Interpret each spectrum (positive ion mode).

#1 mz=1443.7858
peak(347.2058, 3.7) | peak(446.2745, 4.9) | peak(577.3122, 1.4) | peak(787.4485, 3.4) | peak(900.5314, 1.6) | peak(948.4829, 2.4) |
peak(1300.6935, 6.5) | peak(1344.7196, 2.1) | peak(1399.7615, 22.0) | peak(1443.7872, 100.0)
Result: No confident match or formula. RT 432 s.

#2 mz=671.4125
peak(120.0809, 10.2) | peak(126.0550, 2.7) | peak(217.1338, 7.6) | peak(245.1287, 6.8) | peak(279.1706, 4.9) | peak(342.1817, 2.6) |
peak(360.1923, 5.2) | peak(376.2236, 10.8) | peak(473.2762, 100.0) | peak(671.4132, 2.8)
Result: C35H55N6O7+; most likely C35H54N6O7 as [M+H]+. No structure assigned. Class: Polypeptides. Confidence 1.00. RT 433 s.
Ranked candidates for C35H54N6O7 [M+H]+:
- CC(C)CC(NC(=O)C(Cc1ccccc1)NC(=O)C1CCCN1C(=O)C1CCCN1C(=O)C(NC(=O)C(N)C(C)C)C(C)C)C(=O)O, p=0.47
- CCC(C)C(NC(=O)C(Cc1ccccc1)NC(=O)C1CCCN1C(=O)C1CCCN1C(=O)C(NC(=O)C(N)C(C)C)C(C)C)C(=O)O (in silico), p=0.03
- something else, p=0.50

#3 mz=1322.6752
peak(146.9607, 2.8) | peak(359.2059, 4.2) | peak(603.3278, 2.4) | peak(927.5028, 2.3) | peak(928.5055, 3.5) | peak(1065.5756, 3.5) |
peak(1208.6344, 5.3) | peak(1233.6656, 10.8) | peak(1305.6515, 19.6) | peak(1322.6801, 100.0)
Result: Unknown. RT 434 s.

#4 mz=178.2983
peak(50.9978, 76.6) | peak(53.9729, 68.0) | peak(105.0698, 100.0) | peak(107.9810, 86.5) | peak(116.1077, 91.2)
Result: No annotation. RT 440 s.

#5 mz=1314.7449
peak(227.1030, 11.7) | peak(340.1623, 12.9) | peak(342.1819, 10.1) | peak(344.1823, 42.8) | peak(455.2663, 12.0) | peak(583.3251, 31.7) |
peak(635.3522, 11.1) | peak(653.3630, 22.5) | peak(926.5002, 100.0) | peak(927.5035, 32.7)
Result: No annotation. RT 455 s.

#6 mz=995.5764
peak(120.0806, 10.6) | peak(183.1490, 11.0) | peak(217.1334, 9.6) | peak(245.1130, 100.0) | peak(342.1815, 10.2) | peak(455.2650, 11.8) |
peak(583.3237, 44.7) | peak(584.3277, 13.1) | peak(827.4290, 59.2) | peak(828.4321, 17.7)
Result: Unknown. RT 461 s.

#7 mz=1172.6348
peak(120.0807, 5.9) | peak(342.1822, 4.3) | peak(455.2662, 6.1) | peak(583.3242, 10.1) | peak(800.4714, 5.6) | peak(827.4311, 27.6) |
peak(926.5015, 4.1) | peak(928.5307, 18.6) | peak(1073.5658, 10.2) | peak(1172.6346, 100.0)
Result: Unknown. RT 462 s.

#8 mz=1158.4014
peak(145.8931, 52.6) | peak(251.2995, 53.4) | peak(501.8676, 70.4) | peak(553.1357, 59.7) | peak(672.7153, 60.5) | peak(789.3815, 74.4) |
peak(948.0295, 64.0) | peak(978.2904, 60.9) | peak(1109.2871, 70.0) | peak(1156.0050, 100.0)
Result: No confident match or formula. RT 472 s.

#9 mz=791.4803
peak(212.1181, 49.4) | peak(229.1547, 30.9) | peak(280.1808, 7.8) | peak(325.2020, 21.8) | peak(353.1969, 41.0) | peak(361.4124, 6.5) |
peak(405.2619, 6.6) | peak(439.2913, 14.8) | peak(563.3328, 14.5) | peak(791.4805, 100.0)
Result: Not annotated. RT 485 s.

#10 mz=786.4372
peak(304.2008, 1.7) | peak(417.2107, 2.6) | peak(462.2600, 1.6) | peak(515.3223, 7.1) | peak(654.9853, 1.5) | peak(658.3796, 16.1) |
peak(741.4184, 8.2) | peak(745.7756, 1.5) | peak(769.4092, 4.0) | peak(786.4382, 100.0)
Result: Not annotated. RT 498 s.

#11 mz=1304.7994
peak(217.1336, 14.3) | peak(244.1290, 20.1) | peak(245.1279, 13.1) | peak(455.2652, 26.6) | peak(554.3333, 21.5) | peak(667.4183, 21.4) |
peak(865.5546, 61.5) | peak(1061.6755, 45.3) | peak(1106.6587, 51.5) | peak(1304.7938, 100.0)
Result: Unknown. RT 500 s.

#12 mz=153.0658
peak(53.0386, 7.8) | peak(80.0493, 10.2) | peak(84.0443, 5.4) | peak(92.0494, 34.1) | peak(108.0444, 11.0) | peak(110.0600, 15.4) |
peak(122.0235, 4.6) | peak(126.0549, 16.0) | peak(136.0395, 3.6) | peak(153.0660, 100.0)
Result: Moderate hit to N1-Methyl-2-pyridone-5-carboxamide, N=C(O)c1ccc(=O)n(C)c1; C7H8N2O2 as [M+H]+. The formula is firmer than the structure. Belongs to Organoheterocyclic compounds / Pyridines and derivatives. RT 528 s.

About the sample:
Mass spectrometer: Orbitrap Fusion Lumos
Preparation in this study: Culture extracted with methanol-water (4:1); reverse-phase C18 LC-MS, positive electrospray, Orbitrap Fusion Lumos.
Extract: methanol-water (4:1)
Treatment: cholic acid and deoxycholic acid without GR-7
Run type: medium control
Method: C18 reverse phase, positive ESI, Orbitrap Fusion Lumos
Material: culture
Data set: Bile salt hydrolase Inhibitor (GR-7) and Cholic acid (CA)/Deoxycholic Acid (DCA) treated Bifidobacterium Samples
